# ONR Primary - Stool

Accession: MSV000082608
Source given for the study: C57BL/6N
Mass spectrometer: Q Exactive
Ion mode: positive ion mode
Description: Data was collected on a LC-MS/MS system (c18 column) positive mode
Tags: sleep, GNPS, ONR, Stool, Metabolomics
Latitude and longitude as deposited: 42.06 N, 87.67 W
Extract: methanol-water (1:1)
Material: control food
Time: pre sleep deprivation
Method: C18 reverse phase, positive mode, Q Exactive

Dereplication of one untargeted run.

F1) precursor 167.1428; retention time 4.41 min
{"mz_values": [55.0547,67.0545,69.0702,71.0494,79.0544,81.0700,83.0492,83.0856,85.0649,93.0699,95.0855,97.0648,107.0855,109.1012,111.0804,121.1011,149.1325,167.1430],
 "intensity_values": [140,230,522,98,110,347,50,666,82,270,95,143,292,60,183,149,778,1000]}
Ion formula C11H19O+; adduct and structure open.
Peaks: m/z 167.1430 C11H19O+ (precursor) | m/z 149.1325 C11H17+ | m/z 121.1011 C9H13+ | m/z 111.0804 C7H11O+ | m/z 109.1012 C8H13+ | m/z 107.0855 C8H11+ | m/z 97.0648 C6H9O+ | m/z 95.0855 C7H11+ | m/z 93.0699 C7H9+ | m/z 85.0649 C5H9O+ | m/z 83.0856 C6H11+ | m/z 83.0492 C5H7O+ | m/z 81.0700 C6H9+ | m/z 79.0544 C6H7+ | m/z 71.0494 C4H7O+ | m/z 69.0702 C5H9+ | m/z 67.0545 C5H7+ | m/z 55.0547 C4H7+

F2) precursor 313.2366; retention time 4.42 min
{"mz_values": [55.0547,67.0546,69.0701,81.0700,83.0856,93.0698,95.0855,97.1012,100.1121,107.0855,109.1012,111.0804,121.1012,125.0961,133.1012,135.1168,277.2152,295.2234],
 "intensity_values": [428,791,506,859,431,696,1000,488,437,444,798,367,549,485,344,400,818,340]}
Ion formula C18H33O4+; adduct and structure open.
Peaks: m/z 277.2152 C18H29O2+ | m/z 135.1168 C10H15+ | m/z 133.1012 C10H13+ | m/z 125.0961 C8H13O+ | m/z 121.1012 C9H13+ | m/z 111.0804 C7H11O+ | m/z 109.1012 C8H13+ | m/z 107.0855 C8H11+ | m/z 97.1012 C7H13+ | m/z 95.0855 C7H11+ | m/z 93.0698 C7H9+ | m/z 83.0856 C6H11+ | m/z 81.0700 C6H9+ | m/z 69.0701 C5H9+ | m/z 67.0546 C5H7+ | m/z 55.0547 C4H7+

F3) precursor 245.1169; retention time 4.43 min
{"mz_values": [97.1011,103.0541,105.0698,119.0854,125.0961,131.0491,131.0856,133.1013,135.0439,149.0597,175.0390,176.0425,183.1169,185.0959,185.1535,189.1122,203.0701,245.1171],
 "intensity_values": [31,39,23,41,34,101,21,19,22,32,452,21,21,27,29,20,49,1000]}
Ion formula C15H17O3+; adduct and structure open.
Peaks: m/z 245.1171 C15H17O3+ (precursor) | m/z 203.0701 C12H11O3+ | m/z 185.0959 C13H13O+ | m/z 183.1169 C14H15+ | m/z 175.0390 C10H7O3+ | m/z 149.0597 C9H9O2+ | m/z 135.0439 C8H7O2+ | m/z 133.1013 C10H13+ | m/z 131.0856 C10H11+ | m/z 131.0491 C9H7O+ | m/z 125.0961 C8H13O+ | m/z 119.0854 C9H11+ | m/z 105.0698 C8H9+ | m/z 103.0541 C8H7+ | m/z 97.1011 C7H13+

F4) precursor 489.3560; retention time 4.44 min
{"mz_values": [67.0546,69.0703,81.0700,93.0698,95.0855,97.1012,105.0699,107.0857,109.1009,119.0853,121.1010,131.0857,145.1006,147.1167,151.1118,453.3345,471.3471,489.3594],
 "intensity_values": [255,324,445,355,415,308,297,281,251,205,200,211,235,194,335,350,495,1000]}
The ion is best explained as C30H49O5+.
Peaks: m/z 489.3594 C30H49O5+ (precursor) | m/z 471.3471 C30H47O4+ | m/z 453.3345 C30H45O3+ | m/z 151.1118 C10H15O+ | m/z 147.1167 C11H15+ | m/z 145.1006 C11H13+ | m/z 131.0857 C10H11+ | m/z 121.1010 C9H13+ | m/z 119.0853 C9H11+ | m/z 109.1009 C8H13+ | m/z 107.0857 C8H11+ | m/z 105.0699 C8H9+ | m/z 97.1012 C7H13+ | m/z 95.0855 C7H11+ | m/z 93.0698 C7H9+ | m/z 81.0700 C6H9+ | m/z 69.0703 C5H9+ | m/z 67.0546 C5H7+

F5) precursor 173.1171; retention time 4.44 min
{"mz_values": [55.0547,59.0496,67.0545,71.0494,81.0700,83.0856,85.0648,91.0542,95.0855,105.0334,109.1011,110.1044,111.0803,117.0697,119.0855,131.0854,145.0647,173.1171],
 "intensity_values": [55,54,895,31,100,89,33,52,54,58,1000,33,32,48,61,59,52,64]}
Ion formula C9H17O3+; adduct and structure open.
Peaks: m/z 173.1171 C9H17O3+ (precursor) | m/z 119.0855 C9H11+ | m/z 109.1011 C8H13+ | m/z 95.0855 C7H11+ | m/z 91.0542 C7H7+ | m/z 83.0856 C6H11+ | m/z 81.0700 C6H9+ | m/z 67.0545 C5H7+ | m/z 59.0496 C3H7O+ | m/z 55.0547 C4H7+

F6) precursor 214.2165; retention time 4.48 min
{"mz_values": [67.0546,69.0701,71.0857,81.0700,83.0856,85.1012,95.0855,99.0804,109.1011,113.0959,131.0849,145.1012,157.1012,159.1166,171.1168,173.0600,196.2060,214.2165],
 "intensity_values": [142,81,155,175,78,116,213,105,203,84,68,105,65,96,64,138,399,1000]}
C13H28NO+; most likely C13H27NO as [M+H]+. No structure assigned.
Peaks: m/z 214.2165 C13H28NO+ (precursor) | m/z 196.2060 C13H26N+ | m/z 113.0959 C7H13O+ | m/z 109.1011 C8H13+ | m/z 99.0804 C6H11O+ | m/z 95.0855 C7H11+ | m/z 85.1012 C6H13+ | m/z 83.0856 C6H11+ | m/z 81.0700 C6H9+ | m/z 71.0857 C5H11+ | m/z 69.0701 C5H9+ | m/z 67.0546 C5H7+

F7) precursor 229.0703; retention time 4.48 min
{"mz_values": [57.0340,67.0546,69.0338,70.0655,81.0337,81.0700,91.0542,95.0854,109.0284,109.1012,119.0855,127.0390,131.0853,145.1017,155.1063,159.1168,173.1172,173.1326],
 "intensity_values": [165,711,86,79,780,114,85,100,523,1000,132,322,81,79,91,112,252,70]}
Ion formula C10H13O6+; adduct and structure open.
Peaks: m/z 127.0390 C6H7O3+ | m/z 109.0284 C6H5O2+ | m/z 95.0854 C7H11+ | m/z 91.0542 C7H7+ | m/z 81.0700 C6H9+ | m/z 81.0337 C5H5O+ | m/z 69.0338 C4H5O+ | m/z 67.0546 C5H7+ | m/z 57.0340 C3H5O+

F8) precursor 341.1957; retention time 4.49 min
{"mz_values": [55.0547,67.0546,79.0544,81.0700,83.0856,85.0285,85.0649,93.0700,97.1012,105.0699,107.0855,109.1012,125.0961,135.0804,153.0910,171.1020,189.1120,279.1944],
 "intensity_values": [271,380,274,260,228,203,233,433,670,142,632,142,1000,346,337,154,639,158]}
Ion formula C18H29O6+; adduct and structure open.
Peaks: m/z 279.1944 C17H27O3+ | m/z 189.1120 C9H17O4+ | m/z 171.1020 C9H15O3+ | m/z 153.0910 C9H13O2+ | m/z 135.0804 C9H11O+ | m/z 125.0961 C8H13O+ | m/z 109.1012 C8H13+ | m/z 107.0855 C8H11+ | m/z 105.0699 C8H9+ | m/z 97.1012 C7H13+ | m/z 93.0700 C7H9+ | m/z 85.0649 C5H9O+ | m/z 85.0285 C4H5O2+ | m/z 83.0856 C6H11+ | m/z 81.0700 C6H9+ | m/z 79.0544 C6H7+ | m/z 67.0546 C5H7+ | m/z 55.0547 C4H7+

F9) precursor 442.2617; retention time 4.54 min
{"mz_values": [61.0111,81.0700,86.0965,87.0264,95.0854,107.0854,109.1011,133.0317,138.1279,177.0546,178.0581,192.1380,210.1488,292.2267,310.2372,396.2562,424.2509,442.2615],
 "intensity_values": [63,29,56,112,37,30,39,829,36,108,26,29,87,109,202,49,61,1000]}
C23H40NO5S+; most likely C23H39NO5S as [M+H]+. No structure assigned.
Peaks: m/z 442.2615 C23H40NO5S+ (precursor) | m/z 424.2509 C23H38NO4S+ | m/z 396.2562 C22H38NO3S+ | m/z 310.2372 C18H32NO3+ | m/z 292.2267 C18H30NO2+ | m/z 210.1488 C12H20NO2+ | m/z 177.0546 C10H9O3+ | m/z 138.1279 C9H16N+ | m/z 133.0317 C5H9O2S+ | m/z 109.1011 C8H13+ | m/z 95.0854 C7H11+ | m/z 87.0264 C4H7S+ | m/z 86.0965 C5H12N+ | m/z 61.0111 C2H5S+

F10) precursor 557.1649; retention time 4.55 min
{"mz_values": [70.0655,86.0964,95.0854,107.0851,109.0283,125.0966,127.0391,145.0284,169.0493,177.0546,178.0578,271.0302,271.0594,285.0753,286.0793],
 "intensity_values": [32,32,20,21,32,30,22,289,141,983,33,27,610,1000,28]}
No annotation.

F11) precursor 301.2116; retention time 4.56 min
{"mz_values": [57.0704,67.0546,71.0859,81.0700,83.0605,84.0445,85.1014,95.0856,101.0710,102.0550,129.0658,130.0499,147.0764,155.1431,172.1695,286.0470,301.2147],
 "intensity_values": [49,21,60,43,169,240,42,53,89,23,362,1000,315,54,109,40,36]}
Putatively Gln-C10:0 (C15H28N2O4, [M+H]+): O=C(O)C(CCC(N)=O)NC(=O)CCCCCCCCC.
Peaks: m/z 301.2147 C15H29N2O4+ (precursor) | m/z 172.1695 C10H22NO+ | m/z 155.1431 C10H19O+ | m/z 147.0764 C5H11N2O3+ | m/z 130.0499 C5H8NO3+ | m/z 129.0658 C5H9N2O2+ | m/z 102.0550 C4H8NO2+ | m/z 101.0710 C4H9N2O+ | m/z 95.0856 C7H11+ | m/z 85.1014 C6H13+ | m/z 84.0445 C4H6NO+ | m/z 83.0605 C4H7N2+ | m/z 81.0700 C6H9+ | m/z 71.0859 C5H11+ | m/z 67.0546 C5H7+ | m/z 57.0704 C4H9+

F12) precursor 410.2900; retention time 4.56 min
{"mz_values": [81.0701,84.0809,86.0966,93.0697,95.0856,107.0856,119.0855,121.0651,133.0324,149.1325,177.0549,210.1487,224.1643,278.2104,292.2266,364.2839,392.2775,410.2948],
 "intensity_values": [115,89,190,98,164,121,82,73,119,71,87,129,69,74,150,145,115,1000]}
Not annotated.

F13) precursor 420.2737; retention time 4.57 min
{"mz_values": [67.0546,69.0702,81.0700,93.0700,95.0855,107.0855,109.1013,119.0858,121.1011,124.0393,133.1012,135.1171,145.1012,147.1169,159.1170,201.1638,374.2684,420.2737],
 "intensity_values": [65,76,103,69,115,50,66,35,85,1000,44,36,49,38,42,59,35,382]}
The ion is best explained as C24H38NO5+.
Peaks: m/z 420.2737 C24H38NO5+ (precursor) | m/z 201.1638 C15H21+ | m/z 159.1170 C12H15+ | m/z 145.1012 C11H13+ | m/z 133.1012 C10H13+ | m/z 124.0393 C6H6NO2+ | m/z 121.1011 C9H13+ | m/z 109.1013 C8H13+ | m/z 107.0855 C8H11+ | m/z 95.0855 C7H11+ | m/z 93.0700 C7H9+ | m/z 81.0700 C6H9+ | m/z 69.0702 C5H9+ | m/z 67.0546 C5H7+

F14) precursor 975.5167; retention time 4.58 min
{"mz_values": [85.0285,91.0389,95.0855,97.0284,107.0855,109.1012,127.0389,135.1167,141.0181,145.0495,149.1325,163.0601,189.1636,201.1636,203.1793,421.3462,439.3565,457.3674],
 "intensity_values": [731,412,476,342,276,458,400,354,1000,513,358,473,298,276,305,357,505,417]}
Ion formula C48H79O20+; adduct and structure open.
Peaks: m/z 457.3674 C30H49O3+ | m/z 439.3565 C30H47O2+ | m/z 421.3462 C30H45O+ | m/z 203.1793 C15H23+ | m/z 201.1636 C15H21+ | m/z 189.1636 C14H21+ | m/z 163.0601 C6H11O5+ | m/z 149.1325 C11H17+ | m/z 145.0495 C6H9O4+ | m/z 141.0181 C6H5O4+ | m/z 135.1167 C10H15+ | m/z 127.0389 C6H7O3+ | m/z 109.1012 C8H13+ | m/z 107.0855 C8H11+ | m/z 97.0284 C5H5O2+ | m/z 95.0855 C7H11+ | m/z 91.0389 C3H7O3+ | m/z 85.0285 C4H5O2+

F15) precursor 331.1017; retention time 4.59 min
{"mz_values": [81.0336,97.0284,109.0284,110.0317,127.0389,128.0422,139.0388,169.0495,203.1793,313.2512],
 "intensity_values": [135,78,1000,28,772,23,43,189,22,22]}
Ion formula C14H19O9+; adduct and structure open.
Peaks: m/z 169.0495 C8H9O4+ | m/z 139.0388 C7H7O3+ | m/z 127.0389 C6H7O3+ | m/z 109.0284 C6H5O2+ | m/z 97.0284 C5H5O2+ | m/z 81.0336 C5H5O+
Ranked candidates for C14H20O10 [M+H-H2O]+: CC(=O)OCC1OC(O)C(OC(C)=O)C(OC(C)=O)C1OC(C)=O: 0.18 | not listed: 0.82

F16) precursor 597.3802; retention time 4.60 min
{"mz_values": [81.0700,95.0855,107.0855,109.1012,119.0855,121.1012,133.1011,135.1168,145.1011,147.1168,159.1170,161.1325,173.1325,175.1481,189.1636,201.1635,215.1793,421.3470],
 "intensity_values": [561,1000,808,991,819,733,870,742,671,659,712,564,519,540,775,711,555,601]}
Ion formula C36H53O7+; adduct and structure open.
Peaks: m/z 421.3470 C30H45O+ | m/z 215.1793 C16H23+ | m/z 201.1635 C15H21+ | m/z 189.1636 C14H21+ | m/z 175.1481 C13H19+ | m/z 173.1325 C13H17+ | m/z 161.1325 C12H17+ | m/z 159.1170 C12H15+ | m/z 147.1168 C11H15+ | m/z 145.1011 C11H13+ | m/z 135.1168 C10H15+ | m/z 133.1011 C10H13+ | m/z 121.1012 C9H13+ | m/z 119.0855 C9H11+ | m/z 109.1012 C8H13+ | m/z 107.0855 C8H11+ | m/z 95.0855 C7H11+ | m/z 81.0700 C6H9+

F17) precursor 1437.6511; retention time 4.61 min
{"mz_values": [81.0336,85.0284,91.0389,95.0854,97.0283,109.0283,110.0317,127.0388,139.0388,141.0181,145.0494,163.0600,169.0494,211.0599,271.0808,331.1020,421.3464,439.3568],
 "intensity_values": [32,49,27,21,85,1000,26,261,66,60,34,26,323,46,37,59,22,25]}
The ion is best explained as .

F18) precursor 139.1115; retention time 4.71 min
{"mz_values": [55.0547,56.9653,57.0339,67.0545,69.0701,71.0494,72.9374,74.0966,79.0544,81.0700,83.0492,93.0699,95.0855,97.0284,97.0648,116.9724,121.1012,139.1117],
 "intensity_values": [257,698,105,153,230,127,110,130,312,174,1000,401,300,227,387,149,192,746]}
Ion formula C9H15O+; adduct and structure open.
Peaks: m/z 139.1117 C9H15O+ (precursor) | m/z 121.1012 C9H13+ | m/z 97.0648 C6H9O+ | m/z 95.0855 C7H11+ | m/z 93.0699 C7H9+ | m/z 83.0492 C5H7O+ | m/z 81.0700 C6H9+ | m/z 79.0544 C6H7+ | m/z 71.0494 C4H7O+ | m/z 69.0701 C5H9+ | m/z 67.0545 C5H7+ | m/z 57.0339 C3H5O+ | m/z 55.0547 C4H7+

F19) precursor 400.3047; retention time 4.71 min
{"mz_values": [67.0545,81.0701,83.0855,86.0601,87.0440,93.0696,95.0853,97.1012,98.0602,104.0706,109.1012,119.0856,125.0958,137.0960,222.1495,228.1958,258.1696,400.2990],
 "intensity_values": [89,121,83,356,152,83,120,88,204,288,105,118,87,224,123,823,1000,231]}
Best ion formula, uncertain: C22H42NO5+.
Peaks: m/z 258.1696 C13H24NO4+ | m/z 228.1958 C13H26NO2+ | m/z 137.0960 C9H13O+ | m/z 125.0958 C8H13O+ | m/z 119.0856 C9H11+ | m/z 109.1012 C8H13+ | m/z 104.0706 C4H10NO2+ | m/z 98.0602 C5H8NO+ | m/z 97.1012 C7H13+ | m/z 95.0853 C7H11+ | m/z 93.0696 C7H9+ | m/z 87.0440 C4H7O2+ | m/z 86.0601 C4H8NO+ | m/z 83.0855 C6H11+ | m/z 81.0701 C6H9+ | m/z 67.0545 C5H7+

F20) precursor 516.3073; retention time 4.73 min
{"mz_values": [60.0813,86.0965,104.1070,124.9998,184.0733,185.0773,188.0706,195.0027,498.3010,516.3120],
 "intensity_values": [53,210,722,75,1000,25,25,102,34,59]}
LPC 18:4, C26H46NO7P, [M+H]+; lysophosphatidylcholine by its class-specific fragments.
Peaks: m/z 516.3120 C26H47NO7P+ (precursor) | m/z 184.0733 C5H15NO4P+ | m/z 124.9998 C2H6O4P+ | m/z 104.1070 C5H14NO+ | m/z 86.0965 C5H12N+ | m/z 60.0813 C3H10N+

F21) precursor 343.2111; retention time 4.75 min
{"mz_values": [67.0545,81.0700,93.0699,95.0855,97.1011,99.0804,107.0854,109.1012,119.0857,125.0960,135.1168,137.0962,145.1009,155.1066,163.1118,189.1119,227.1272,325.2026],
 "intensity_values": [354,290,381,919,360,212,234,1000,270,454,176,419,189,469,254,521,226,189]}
Ion formula C18H31O6+; adduct and structure open.
Peaks: m/z 227.1272 C12H19O4+ | m/z 189.1119 C9H17O4+ | m/z 163.1118 C11H15O+ | m/z 155.1066 C9H15O2+ | m/z 145.1009 C11H13+ | m/z 137.0962 C9H13O+ | m/z 135.1168 C10H15+ | m/z 125.0960 C8H13O+ | m/z 119.0857 C9H11+ | m/z 109.1012 C8H13+ | m/z 107.0854 C8H11+ | m/z 99.0804 C6H11O+ | m/z 97.1011 C7H13+ | m/z 95.0855 C7H11+ | m/z 93.0699 C7H9+ | m/z 81.0700 C6H9+ | m/z 67.0545 C5H7+

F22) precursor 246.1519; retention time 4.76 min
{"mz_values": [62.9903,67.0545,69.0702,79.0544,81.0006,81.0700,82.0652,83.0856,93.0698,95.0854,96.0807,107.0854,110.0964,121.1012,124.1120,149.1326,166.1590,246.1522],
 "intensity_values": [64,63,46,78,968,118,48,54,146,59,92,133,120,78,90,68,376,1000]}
C12H24NO2S+; most likely C12H23NO2S as [M+H]+. No structure assigned.
Peaks: m/z 246.1522 C12H24NO2S+ (precursor) | m/z 166.1590 C11H20N+ | m/z 149.1326 C11H17+ | m/z 124.1120 C8H14N+ | m/z 121.1012 C9H13+ | m/z 110.0964 C7H12N+ | m/z 107.0854 C8H11+ | m/z 96.0807 C6H10N+ | m/z 95.0854 C7H11+ | m/z 93.0698 C7H9+ | m/z 83.0856 C6H11+ | m/z 82.0652 C5H8N+ | m/z 81.0700 C6H9+ | m/z 81.0006 CH5O2S+ | m/z 79.0544 C6H7+ | m/z 69.0702 C5H9+ | m/z 67.0545 C5H7+ | m/z 62.9903 CH3OS+
Ranked candidates for C12H23NO2S [M+H]+: CS(=O)(=O)CCCCCCCCCCC#N (in silico): 0.19 | not listed: 0.81

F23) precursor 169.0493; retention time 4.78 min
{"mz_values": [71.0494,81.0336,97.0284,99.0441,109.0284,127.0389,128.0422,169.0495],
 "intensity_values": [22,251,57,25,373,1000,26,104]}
Ion formula C8H9O4+; adduct and structure open.
Peaks: m/z 169.0495 C8H9O4+ (precursor) | m/z 127.0389 C6H7O3+ | m/z 109.0284 C6H5O2+ | m/z 97.0284 C5H5O2+ | m/z 81.0336 C5H5O+

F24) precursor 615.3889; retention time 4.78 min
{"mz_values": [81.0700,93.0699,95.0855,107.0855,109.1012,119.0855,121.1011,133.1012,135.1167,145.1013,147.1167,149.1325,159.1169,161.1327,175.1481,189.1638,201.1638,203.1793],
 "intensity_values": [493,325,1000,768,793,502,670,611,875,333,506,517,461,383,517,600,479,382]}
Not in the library, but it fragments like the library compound (CC(=O)OCC1(C)C(OC(C)=O)CCC2(C)CC3CCC4C(=CC(=O)C5C(C)(C)C(OC(C)=O)CCC45C)CC3(C)CC21) offset by +15.9949 = +O. So [M+H]+ of C36H54O8. Probably an extra oxygen (hydroxylated or oxidized form); the site is not known.
Peaks: m/z 203.1793 C15H23+ | m/z 201.1638 C15H21+ | m/z 189.1638 C14H21+ | m/z 175.1481 C13H19+ | m/z 161.1327 C12H17+ | m/z 159.1169 C12H15+ | m/z 149.1325 C11H17+ | m/z 147.1167 C11H15+ | m/z 145.1013 C11H13+ | m/z 135.1167 C10H15+ | m/z 133.1012 C10H13+ | m/z 121.1011 C9H13+ | m/z 119.0855 C9H11+ | m/z 109.1012 C8H13+ | m/z 107.0855 C8H11+ | m/z 95.0855 C7H11+ | m/z 93.0699 C7H9+ | m/z 81.0700 C6H9+

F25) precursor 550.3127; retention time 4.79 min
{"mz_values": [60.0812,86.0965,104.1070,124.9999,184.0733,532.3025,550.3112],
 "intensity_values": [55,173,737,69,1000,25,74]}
Ion formula C26H49NO9P+; adduct and structure open.
Peaks: m/z 550.3112 C26H49NO9P+ (precursor) | m/z 184.0733 C5H15NO4P+ | m/z 124.9999 C2H6O4P+ | m/z 104.1070 C5H14NO+ | m/z 86.0965 C5H12N+ | m/z 60.0812 C3H10N+

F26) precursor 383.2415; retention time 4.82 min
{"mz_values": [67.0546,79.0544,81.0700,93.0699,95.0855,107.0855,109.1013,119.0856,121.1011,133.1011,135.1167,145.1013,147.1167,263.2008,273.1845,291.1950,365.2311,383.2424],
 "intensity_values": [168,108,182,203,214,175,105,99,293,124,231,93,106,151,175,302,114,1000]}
Level 4: C21H35O6+.
Peaks: m/z 383.2424 C21H35O6+ (precursor) | m/z 365.2311 C21H33O5+ | m/z 291.1950 C18H27O3+ | m/z 273.1845 C18H25O2+ | m/z 263.2008 C17H27O2+ | m/z 147.1167 C11H15+ | m/z 145.1013 C11H13+ | m/z 135.1167 C10H15+ | m/z 133.1011 C10H13+ | m/z 121.1011 C9H13+ | m/z 119.0856 C9H11+ | m/z 109.1013 C8H13+ | m/z 107.0855 C8H11+ | m/z 95.0855 C7H11+ | m/z 93.0699 C7H9+ | m/z 81.0700 C6H9+ | m/z 79.0544 C6H7+ | m/z 67.0546 C5H7+

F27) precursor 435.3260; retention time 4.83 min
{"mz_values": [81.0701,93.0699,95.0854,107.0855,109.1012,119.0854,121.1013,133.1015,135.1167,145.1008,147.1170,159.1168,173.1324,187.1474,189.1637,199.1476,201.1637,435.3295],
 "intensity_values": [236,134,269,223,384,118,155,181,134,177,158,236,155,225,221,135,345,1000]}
No annotation.

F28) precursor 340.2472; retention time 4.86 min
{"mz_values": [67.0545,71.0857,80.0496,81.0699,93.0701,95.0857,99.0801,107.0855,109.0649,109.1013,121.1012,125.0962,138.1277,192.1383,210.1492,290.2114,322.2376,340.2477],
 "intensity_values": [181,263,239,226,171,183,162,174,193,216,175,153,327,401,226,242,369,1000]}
Ion formula C19H34NO4+; adduct and structure open.
Peaks: m/z 340.2477 C19H34NO4+ (precursor) | m/z 322.2376 C19H32NO3+ | m/z 290.2114 C18H28NO2+ | m/z 210.1492 C12H20NO2+ | m/z 192.1383 C12H18NO+ | m/z 138.1277 C9H16N+ | m/z 125.0962 C8H13O+ | m/z 121.1012 C9H13+ | m/z 109.1013 C8H13+ | m/z 109.0649 C7H9O+ | m/z 107.0855 C8H11+ | m/z 99.0801 C6H11O+ | m/z 95.0857 C7H11+ | m/z 93.0701 C7H9+ | m/z 81.0699 C6H9+ | m/z 80.0496 C5H6N+ | m/z 71.0857 C5H11+ | m/z 67.0545 C5H7+

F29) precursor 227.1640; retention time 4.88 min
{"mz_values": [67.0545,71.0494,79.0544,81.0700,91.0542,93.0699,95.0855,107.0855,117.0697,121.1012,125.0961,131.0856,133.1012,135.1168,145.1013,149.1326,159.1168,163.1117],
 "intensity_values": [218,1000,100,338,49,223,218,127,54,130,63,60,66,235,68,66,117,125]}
Ion formula C13H23O3+; adduct and structure open.
Peaks: m/z 163.1117 C11H15O+ | m/z 159.1168 C12H15+ | m/z 149.1326 C11H17+ | m/z 145.1013 C11H13+ | m/z 135.1168 C10H15+ | m/z 133.1012 C10H13+ | m/z 131.0856 C10H11+ | m/z 125.0961 C8H13O+ | m/z 121.1012 C9H13+ | m/z 117.0697 C9H9+ | m/z 107.0855 C8H11+ | m/z 95.0855 C7H11+ | m/z 93.0699 C7H9+ | m/z 91.0542 C7H7+ | m/z 81.0700 C6H9+ | m/z 79.0544 C6H7+ | m/z 71.0494 C4H7O+ | m/z 67.0545 C5H7+
